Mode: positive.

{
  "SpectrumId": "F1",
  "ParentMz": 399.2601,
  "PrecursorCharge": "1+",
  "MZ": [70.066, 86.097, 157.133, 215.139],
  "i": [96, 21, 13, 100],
  "ion": ["C4H8N+", "C5H12N+", "C8H17N2O+", "C10H19N2O3+ (loss of C9H16N2O2)"]
}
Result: Likely formula C19H34N4O5 ([M+H]+, ion C19H35N4O5+). Class: Polypeptides. Estimated probability 1.00. tR 73 s.
Chance of each structure for C19H34N4O5 [M+H]+: 13% CCC(C)C(NC(=O)C(C)N)C(=O)N1CCCC1C(=O)NC(C(=O)O)C(C)C (in silico) | 87% none of these

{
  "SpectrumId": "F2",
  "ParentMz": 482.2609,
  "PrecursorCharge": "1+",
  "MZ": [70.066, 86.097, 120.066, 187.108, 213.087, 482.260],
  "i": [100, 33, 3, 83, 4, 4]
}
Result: No confident match or formula. tR 75 s.

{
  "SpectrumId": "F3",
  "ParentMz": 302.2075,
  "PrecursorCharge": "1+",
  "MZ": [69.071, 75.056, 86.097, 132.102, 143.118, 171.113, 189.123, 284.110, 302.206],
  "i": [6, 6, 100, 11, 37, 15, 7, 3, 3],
  "ion": ["C5H9+", "C2H7N2O+", "C5H12N+", "C6H14NO2+ (loss of C8H14N2O2)", "C7H15N2O+ (loss of C7H13NO3)", "C8H15N2O2+ (loss of C6H13NO2)", "C8H17N2O3+ (loss of C6H11NO)", "", "C14H28N3O4+ precursor"]
}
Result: Likely formula C14H27N3O4 ([M+H]+, ion C14H28N3O4+). Estimated probability 0.99. tR 77 s.
Chance of each structure for C14H27N3O4 [M+H]+: 17% Gly-Ile-Ile, CCC(C)C(NC(=O)C(NC(=O)CN)C(C)CC)C(=O)O | 5% Gly-Leu-Ile, CCC(C)C(NC(=O)C(CC(C)C)NC(=O)CN)C(=O)O | 4% Gly-Ile-Leu, CCC(C)C(NC(=O)CN)C(=O)NC(CC(C)C)C(=O)O | 74% none of these

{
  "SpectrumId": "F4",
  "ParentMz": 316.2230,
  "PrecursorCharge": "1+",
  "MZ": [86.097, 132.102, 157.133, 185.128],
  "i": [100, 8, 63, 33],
  "ion": ["C5H12N+", "C6H14NO2+ (loss of C9H16N2O2)", "C8H17N2O+ (loss of C7H13NO3)", "C9H17N2O2+ (loss of C6H13NO2)"]
}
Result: Likely formula C15H29N3O4 ([M+H]+, ion C15H30N3O4+). Estimated probability 0.99. tR 79 s.
Chance of each structure for C15H29N3O4 [M+H]+: 8% Ala-Ile-Ile, CCC(C)C(NC(=O)C(NC(=O)C(C)N)C(C)CC)C(=O)O | 6% Ala-Ile-Leu, CCC(C)C(NC(=O)C(C)N)C(=O)NC(CC(C)C)C(=O)O | 5% Ala-Leu-Ile, CCC(C)C(NC(=O)C(CC(C)C)NC(=O)C(C)N)C(=O)O | 3% Ala-Leu-Leu, CC(C)CC(NC(=O)C(CC(C)C)NC(=O)C(C)N)C(=O)O | 78% none of these

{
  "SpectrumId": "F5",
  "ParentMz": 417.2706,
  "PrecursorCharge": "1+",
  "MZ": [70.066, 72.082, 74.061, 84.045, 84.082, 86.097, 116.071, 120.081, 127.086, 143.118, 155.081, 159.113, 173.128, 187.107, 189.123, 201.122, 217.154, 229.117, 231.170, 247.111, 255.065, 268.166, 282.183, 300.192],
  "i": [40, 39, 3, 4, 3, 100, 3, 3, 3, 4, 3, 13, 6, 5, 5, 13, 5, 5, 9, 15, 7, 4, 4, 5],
  "ion": ["C4H8N+", "C4H10N+", "", "", "", "C5H12N+", "", "", "", "C7H15N2O+", "", "C7H15N2O2+", "C8H17N2O2+", "C8H15N2O3+", "C8H17N2O3+", "", "C10H21N2O3+", "", "C11H23N2O3+ (loss of C8H14N2O3)", "", "", "", "", "C14H26N3O4+ (loss of C5H11NO2)"]
}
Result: Likely formula C19H36N4O6 ([M+H]+, ion C19H37N4O6+). Estimated probability 0.91. tR 80 s.

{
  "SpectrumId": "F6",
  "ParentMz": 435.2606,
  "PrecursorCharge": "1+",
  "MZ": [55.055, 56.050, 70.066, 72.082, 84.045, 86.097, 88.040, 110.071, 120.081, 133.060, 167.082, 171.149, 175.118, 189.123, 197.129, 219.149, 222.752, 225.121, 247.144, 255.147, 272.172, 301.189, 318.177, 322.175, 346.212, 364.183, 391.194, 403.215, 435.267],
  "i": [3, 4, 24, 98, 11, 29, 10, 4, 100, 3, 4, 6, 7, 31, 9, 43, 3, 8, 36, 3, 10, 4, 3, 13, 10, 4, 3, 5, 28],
  "ion": ["", "C3H6N+", "C4H8N+", "C4H10N+", "C4H6NO+", "C5H12N+", "C3H6NO2+", "", "C8H10N+", "", "", "C9H19N2O+", "", "C8H17N2O3+", "C10H17N2O2+", "C13H19N2O+", "", "", "C14H19N2O2+ (loss of C8H16N2O3)", "", "", "", "", "", "C19H28N3O3+ (loss of C3H7NO2)", "", "", "", ""]
}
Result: Likely formula C22H34N4O5 ([M+H]+, ion C22H35N4O5+). Class: Polypeptides. Estimated probability 0.96. tR 80 s.

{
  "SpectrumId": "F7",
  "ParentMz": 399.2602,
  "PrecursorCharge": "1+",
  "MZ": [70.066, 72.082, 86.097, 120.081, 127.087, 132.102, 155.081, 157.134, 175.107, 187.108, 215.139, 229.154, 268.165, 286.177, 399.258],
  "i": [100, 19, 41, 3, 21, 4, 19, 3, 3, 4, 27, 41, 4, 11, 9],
  "ion": ["C4H8N+", "C4H10N+", "C5H12N+", "", "C6H11N2O+", "", "C7H11N2O2+", "", "", "C8H15N2O3+", "C10H19N2O3+ (loss of C9H16N2O2)", "C11H21N2O3+ (loss of C8H14N2O2)", "", "C13H24N3O4+ (loss of C6H11NO)", "C19H35N4O5+ precursor"]
}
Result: Likely formula C19H34N4O5 ([M+H]+, ion C19H35N4O5+). Class: Polypeptides. Estimated probability 0.94. tR 86 s.
Chance of each structure for C19H34N4O5 [M+H]+: 7% CCC(C)C(NC(=O)CN)C(=O)NC(C(=O)N1CCCC1C(=O)O)C(C)CC (in silico) | 6% CCC(C)C(NC(=O)CN)C(=O)NC(CC(C)C)C(=O)N1CCCC1C(=O)O (in silico) | 87% none of these

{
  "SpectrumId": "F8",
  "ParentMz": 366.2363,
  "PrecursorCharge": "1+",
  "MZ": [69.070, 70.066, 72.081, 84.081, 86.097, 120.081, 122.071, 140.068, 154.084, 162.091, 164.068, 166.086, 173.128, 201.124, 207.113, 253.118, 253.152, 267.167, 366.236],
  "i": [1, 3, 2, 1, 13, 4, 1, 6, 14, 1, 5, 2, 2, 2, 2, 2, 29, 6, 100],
  "ion": ["", "C4H8N+", "C4H10N+", "C5H10N+", "C5H12N+", "C8H10N+", "", "C5H11NNaO2+", "C6H13NNaO2+", "", "C7H11NNaO2+", "C9H12NO2+", "C8H17N2O2+ (loss of C9H16NNaO2)", "C9H17N2O3+ (loss of C8H16NNaO)", "", "", "C11H22N2NaO3+ (loss of C6H11NO)", "", "C17H33N3NaO4+ precursor"]
}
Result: Likely formula C17H33N3O4 ([M+Na]+, ion C17H33N3NaO4+). Estimated probability 0.93. tR 86 s.

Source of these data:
Organism or sample type: Solanum tuberosum
Mass spectrometer: Orbitrap
This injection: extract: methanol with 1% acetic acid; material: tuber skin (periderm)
